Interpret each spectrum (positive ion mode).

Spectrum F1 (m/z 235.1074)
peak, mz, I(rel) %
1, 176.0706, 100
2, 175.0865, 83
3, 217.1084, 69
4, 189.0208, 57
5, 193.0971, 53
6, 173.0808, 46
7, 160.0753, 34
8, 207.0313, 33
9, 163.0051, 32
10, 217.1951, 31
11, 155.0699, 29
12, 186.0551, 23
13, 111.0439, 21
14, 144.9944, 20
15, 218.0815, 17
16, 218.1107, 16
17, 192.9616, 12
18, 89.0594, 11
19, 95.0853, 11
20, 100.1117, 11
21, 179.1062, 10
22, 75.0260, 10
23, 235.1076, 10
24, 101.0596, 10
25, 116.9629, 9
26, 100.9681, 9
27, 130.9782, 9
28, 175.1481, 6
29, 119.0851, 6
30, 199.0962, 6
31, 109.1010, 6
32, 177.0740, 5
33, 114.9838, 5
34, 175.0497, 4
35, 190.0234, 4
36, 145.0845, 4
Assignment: Ion C12H15N2O3+, likely [M+H]+ of C12H14N2O3; structure open. Confidence 0.93. Eluted at 3.5 min.
Peak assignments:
  95.0853 = C7H11+
  101.0596 = C5H9O2+
  109.1010 = C8H13+
  111.0439 = C6H7O2+
  119.0851 = C9H11+
  155.0699 = C8H11O3+ (C4H4N2 lost)
  160.0753 = C10H10NO+ (C2H5NO2 lost)
  175.0497 = C9H7N2O2+ (C3H8O lost)
  175.0865 = C10H11N2O+ (C2H4O2 lost)
  176.0706 = C10H10NO2+ (C2H5NO lost)
  179.1062 = C11H15O2+ (CN2O lost)
  186.0551 = C11H8NO2+ (CH7NO lost)
  193.0971 = C10H13N2O2+ (C2H2O lost)
  218.0815 = C12H12NO3+ (NH3 lost)
  235.1076 = precursor

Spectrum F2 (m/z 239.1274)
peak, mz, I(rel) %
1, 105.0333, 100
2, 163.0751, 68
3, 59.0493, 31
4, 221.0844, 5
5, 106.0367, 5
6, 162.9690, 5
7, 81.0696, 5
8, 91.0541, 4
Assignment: Ion C13H19O4+, likely [M+H]+ of C13H18O4; structure open. Confidence 0.97. Eluted at 3.5 min.
Peak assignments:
  59.0493 = C3H7O+
  81.0696 = C6H9+
  91.0541 = C7H7+
  105.0333 = C7H5O+
  163.0751 = C10H11O2+ (C3H8O2 lost)
Chance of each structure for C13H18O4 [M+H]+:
  2-[2-(2-methoxyethoxy)ethoxy]-1-phenylethanone, COCCOCCOCC(=O)c1ccccc1, p=0.14
  1-(2-hydroxypropoxy)propan-2-yl benzoate, CC(O)COCC(C)OC(=O)c1ccccc1, p=0.09
  none of these, p=0.77

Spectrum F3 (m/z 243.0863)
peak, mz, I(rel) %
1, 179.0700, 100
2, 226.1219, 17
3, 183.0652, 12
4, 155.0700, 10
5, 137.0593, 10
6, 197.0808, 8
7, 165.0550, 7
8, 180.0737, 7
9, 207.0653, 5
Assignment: Ion C11H15O6+, likely [M+H]+ of C11H14O6; structure open. Confidence 0.98. Eluted at 3.3 min.
Peak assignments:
  137.0593 = C8H9O2+
  155.0700 = C8H11O3+ (C3H4O3 lost)
  165.0550 = C9H9O3+ (C2H6O3 lost)
  179.0700 = C10H11O3+ (CH2O2 + H2O lost)
  183.0652 = C9H11O4+ (C2H4O2 lost)
  197.0808 = C10H13O4+ (CH2O2 lost)
  207.0653 = C11H11O4+ (2 H2O lost)

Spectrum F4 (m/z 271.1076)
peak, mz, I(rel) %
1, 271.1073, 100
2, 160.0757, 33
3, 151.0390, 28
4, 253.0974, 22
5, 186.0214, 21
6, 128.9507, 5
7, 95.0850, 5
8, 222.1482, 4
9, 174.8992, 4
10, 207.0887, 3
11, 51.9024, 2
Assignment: Ion C15H15N2O3+, likely [M+H]+ of C15H14N2O3; structure open. Confidence 0.93. Eluted at 3.5 min.
Peak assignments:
  95.0850 = C7H11+
  151.0390 = C8H7O3+
  160.0757 = C10H10NO+
  253.0974 = C15H13N2O2+ (H2O lost)
  271.1073 = precursor
Chance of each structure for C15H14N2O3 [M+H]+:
  O=C(NCCc1c[nH]c2ccc(O)cc12)c1ccco1 (in silico), p=0.20
  none of these, p=0.80

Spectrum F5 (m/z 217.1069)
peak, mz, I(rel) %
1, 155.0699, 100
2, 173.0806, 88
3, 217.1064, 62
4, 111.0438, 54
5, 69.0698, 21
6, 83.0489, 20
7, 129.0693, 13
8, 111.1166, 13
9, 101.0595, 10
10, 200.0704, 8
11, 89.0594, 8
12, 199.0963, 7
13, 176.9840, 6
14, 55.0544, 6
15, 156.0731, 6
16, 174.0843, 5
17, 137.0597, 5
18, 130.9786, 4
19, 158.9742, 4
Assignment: Ion formula C10H17O5+; adduct and structure open. Confidence 0.99. Eluted at 3.4 min.
Peak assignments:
  55.0544 = C4H7+
  69.0698 = C5H9+
  83.0489 = C5H7O+
  89.0594 = C4H9O2+
  101.0595 = C5H9O2+
  111.0438 = C6H7O2+
  111.1166 = C8H15+
  137.0597 = C8H9O2+ (C2H8O3 lost)
  155.0699 = C8H11O3+ (C2H6O2 lost)
  173.0806 = C8H13O4+ (C2H4O lost)
  199.0963 = C10H15O4+ (H2O lost)
  217.1064 = precursor

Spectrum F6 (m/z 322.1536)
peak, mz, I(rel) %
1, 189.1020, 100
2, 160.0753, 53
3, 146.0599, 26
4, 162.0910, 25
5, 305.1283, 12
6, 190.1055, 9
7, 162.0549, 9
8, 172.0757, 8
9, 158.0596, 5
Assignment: Ion C19H20N3O2+, likely [M+H]+ of C19H19N3O2; structure open. Confidence 0.88. Eluted at 3.5 min.
Peak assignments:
  146.0599 = C9H8NO+
  158.0596 = C10H8NO+
  160.0753 = C10H10NO+
  162.0549 = C9H8NO2+
  162.0910 = C10H12NO+
  172.0757 = C11H10NO+
  189.1020 = C11H13N2O+
  305.1283 = C19H17N2O2+ (NH3 lost)

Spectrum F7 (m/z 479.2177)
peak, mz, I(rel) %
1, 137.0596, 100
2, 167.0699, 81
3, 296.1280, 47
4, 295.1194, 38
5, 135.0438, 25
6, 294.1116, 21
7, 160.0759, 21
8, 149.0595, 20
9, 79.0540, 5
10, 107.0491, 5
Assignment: Ion formula C27H31N2O6+; adduct and structure open. Confidence 0.96. Eluted at 3.4 min.
Peak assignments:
  79.0540 = C6H7+
  107.0491 = C7H7O+
  135.0438 = C8H7O2+
  137.0596 = C8H9O2+
  149.0595 = C9H9O2+
  160.0759 = C10H10NO+
  167.0699 = C9H11O3+
  294.1116 = C18H16NO3+
  295.1194 = C18H17NO3+•
  296.1280 = C18H18NO3+

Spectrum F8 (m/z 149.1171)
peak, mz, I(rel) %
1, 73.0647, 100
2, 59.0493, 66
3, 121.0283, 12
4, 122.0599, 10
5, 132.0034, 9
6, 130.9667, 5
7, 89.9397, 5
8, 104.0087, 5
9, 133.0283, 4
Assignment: Ion C7H17O3+, likely [M+H]+ of C7H16O3; structure open. Confidence 0.96. Eluted at 3.5 min.
Peak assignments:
  59.0493 = C3H7O+ (C4H10O2 lost)
  73.0647 = C4H9O+ (C3H8O2 lost)

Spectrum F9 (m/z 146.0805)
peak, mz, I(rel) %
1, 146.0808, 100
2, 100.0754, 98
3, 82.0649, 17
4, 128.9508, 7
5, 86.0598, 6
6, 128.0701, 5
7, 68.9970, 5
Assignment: Ion C6H12NO3+, likely [M+H]+ of C6H11NO3; structure open. Confidence 0.97. Eluted at 3.3 min.
Peak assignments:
  68.9970 = C3HO2+ (C3H11NO lost)
  82.0649 = C5H8N+ (CH2O2 + H2O lost)
  86.0598 = C4H8NO+ (C2H4O2 lost)
  100.0754 = C5H10NO+ (CH2O2 lost)
  128.0701 = C6H10NO2+ (H2O lost)
  146.0808 = precursor
Chance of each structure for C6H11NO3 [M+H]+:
  CN1CC(O)CC1C(=O)O, p=0.07
  O=C(O)C1CCC(O)CN1, p=0.06
  none of these, p=0.87

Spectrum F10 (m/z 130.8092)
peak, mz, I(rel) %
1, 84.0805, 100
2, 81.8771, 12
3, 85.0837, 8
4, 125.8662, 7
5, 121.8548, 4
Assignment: Not annotated. Eluted at 3.3 min.

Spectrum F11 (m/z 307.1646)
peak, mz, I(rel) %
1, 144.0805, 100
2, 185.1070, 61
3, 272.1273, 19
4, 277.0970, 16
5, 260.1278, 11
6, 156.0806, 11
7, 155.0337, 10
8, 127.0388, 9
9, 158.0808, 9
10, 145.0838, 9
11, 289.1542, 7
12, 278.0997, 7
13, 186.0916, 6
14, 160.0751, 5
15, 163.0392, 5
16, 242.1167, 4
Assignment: Ion C16H23N2O4+, likely [M+H]+ of C16H22N2O4; structure open. Confidence 0.94. Eluted at 3.5 min.
Peak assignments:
  127.0388 = C6H7O3+
  144.0805 = C10H10N+
  155.0337 = C7H7O4+
  156.0806 = C11H10N+
  158.0808 = C7H12NO3+
  160.0751 = C10H10NO+
  163.0392 = C9H7O3+
  185.1070 = C12H13N2+
  186.0916 = C12H12NO+
  242.1167 = C15H16NO2+ (CH7NO2 lost)
  260.1278 = C15H18NO3+ (CH5NO lost)
  272.1273 = C16H18NO3+ (H2O + NH3 lost)
  289.1542 = C16H21N2O3+ (H2O lost)

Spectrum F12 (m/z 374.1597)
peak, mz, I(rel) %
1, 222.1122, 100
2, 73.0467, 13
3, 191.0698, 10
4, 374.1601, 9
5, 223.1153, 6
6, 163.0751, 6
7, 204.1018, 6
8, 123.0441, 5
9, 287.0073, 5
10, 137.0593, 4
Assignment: Ion C20H24NO6+, likely [M+H]+ of C20H23NO6; structure open. Confidence 0.95. Eluted at 3.6 min.
Peak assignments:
  123.0441 = C7H7O2+
  137.0593 = C8H9O2+
  163.0751 = C10H11O2+
  191.0698 = C11H11O3+
  204.1018 = C12H14NO2+
  222.1122 = C12H16NO3+
  374.1601 = precursor

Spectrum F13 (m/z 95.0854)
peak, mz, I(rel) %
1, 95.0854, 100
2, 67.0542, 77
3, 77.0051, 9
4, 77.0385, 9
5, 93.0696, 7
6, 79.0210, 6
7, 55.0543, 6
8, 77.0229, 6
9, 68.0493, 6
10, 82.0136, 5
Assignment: Ion formula C7H11+; adduct and structure open. Possibly formed in the source. Confidence 1.00. Eluted at 3.4 min.
Peak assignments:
  55.0543 = C4H7+ (C3H4 lost)
  67.0542 = C5H7+ (C2H4 lost)
  95.0854 = precursor

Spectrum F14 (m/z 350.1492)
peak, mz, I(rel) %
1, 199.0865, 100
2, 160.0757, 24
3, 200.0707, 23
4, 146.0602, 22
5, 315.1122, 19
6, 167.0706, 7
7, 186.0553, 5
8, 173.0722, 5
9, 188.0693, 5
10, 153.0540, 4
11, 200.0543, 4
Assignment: Ion C20H20N3O3+, likely [M+H]+ of C20H19N3O3; structure open. Confidence 0.90. Eluted at 3.6 min.
Peak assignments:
  146.0602 = C9H8NO+
  153.0540 = C8H9O3+
  160.0757 = C10H10NO+
  167.0706 = C9H11O3+
  186.0553 = C11H8NO2+
  188.0693 = C11H10NO2+
  199.0865 = C12H11N2O+
  200.0707 = C12H10NO2+
  315.1122 = C20H15N2O2+ (H2O + NH3 lost)

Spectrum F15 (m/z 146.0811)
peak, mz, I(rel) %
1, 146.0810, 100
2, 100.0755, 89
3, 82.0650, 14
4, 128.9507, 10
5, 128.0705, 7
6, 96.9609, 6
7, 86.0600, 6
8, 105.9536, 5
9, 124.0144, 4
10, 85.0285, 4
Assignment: Ion C6H12NO3+, likely [M+H]+ of C6H11NO3; structure open. Confidence 0.98. Eluted at 3.7 min.
Peak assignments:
  82.0650 = C5H8N+ (CH2O2 + H2O lost)
  85.0285 = C4H5O2+ (C2H7NO lost)
  86.0600 = C4H8NO+ (C2H4O2 lost)
  100.0755 = C5H10NO+ (CH2O2 lost)
  128.0705 = C6H10NO2+ (H2O lost)
  146.0810 = precursor
Chance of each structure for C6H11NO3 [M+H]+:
  CN1CC(O)CC1C(=O)O, p=0.07
  O=C(O)C1CCC(O)CN1, p=0.06
  none of these, p=0.87

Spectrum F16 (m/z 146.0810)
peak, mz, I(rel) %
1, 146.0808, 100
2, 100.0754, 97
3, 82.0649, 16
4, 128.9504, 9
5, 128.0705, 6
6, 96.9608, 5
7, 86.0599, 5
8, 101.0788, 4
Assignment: Ion C6H12NO3+, likely [M+H]+ of C6H11NO3; structure open. Confidence 0.98. Eluted at 3.4 min.
Peak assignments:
  82.0649 = C5H8N+ (CH2O2 + H2O lost)
  86.0599 = C4H8NO+ (C2H4O2 lost)
  100.0754 = C5H10NO+ (CH2O2 lost)
  128.0705 = C6H10NO2+ (H2O lost)
  146.0808 = precursor
Chance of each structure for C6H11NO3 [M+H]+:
  CN1CC(O)CC1C(=O)O, p=0.07
  O=C(O)C1CCC(O)CN1, p=0.06
  none of these, p=0.87

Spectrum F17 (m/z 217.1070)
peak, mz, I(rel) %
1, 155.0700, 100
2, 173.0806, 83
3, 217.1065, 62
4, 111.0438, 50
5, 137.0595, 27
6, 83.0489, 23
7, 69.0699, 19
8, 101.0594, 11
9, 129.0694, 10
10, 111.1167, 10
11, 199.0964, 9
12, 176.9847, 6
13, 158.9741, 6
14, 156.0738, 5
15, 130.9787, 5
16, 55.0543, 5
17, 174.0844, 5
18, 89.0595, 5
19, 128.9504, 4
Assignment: Ion formula C10H17O5+; adduct and structure open. Confidence 0.99. Eluted at 3.6 min.
Peak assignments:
  55.0543 = C4H7+
  69.0699 = C5H9+
  83.0489 = C5H7O+
  89.0595 = C4H9O2+
  101.0594 = C5H9O2+
  111.0438 = C6H7O2+
  111.1167 = C8H15+
  137.0595 = C8H9O2+ (C2H8O3 lost)
  155.0700 = C8H11O3+ (C2H6O2 lost)
  173.0806 = C8H13O4+ (C2H4O lost)
  199.0964 = C10H15O4+ (H2O lost)
  217.1065 = precursor

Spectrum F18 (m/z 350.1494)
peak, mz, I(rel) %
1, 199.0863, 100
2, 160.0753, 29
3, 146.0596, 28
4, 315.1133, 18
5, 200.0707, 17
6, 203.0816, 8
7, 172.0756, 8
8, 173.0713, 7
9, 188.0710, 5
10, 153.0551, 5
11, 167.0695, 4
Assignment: Ion C20H20N3O3+, likely [M+H]+ of C20H19N3O3; structure open. Confidence 0.91. Eluted at 3.4 min.
Peak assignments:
  146.0596 = C9H8NO+
  153.0551 = C8H9O3+
  160.0753 = C10H10NO+
  167.0695 = C9H11O3+
  172.0756 = C11H10NO+
  173.0713 = C10H9N2O+
  188.0710 = C11H10NO2+
  199.0863 = C12H11N2O+
  200.0707 = C12H10NO2+
  203.0816 = C11H11N2O2+
  315.1133 = C20H15N2O2+ (H2O + NH3 lost)

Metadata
Listed for the study as a whole: Aspergillaceae sp., Meruliaceae sp.
Instrument: Q Exactive Plus
Study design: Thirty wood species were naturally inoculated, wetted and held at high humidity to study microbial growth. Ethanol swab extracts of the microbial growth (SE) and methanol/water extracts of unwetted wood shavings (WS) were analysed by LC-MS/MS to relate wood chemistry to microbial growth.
Material: unwetted wood shavings
Extract: 50/50 methanol/water
Project: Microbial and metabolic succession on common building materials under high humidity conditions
Tags: metabolomics, built environment, wood
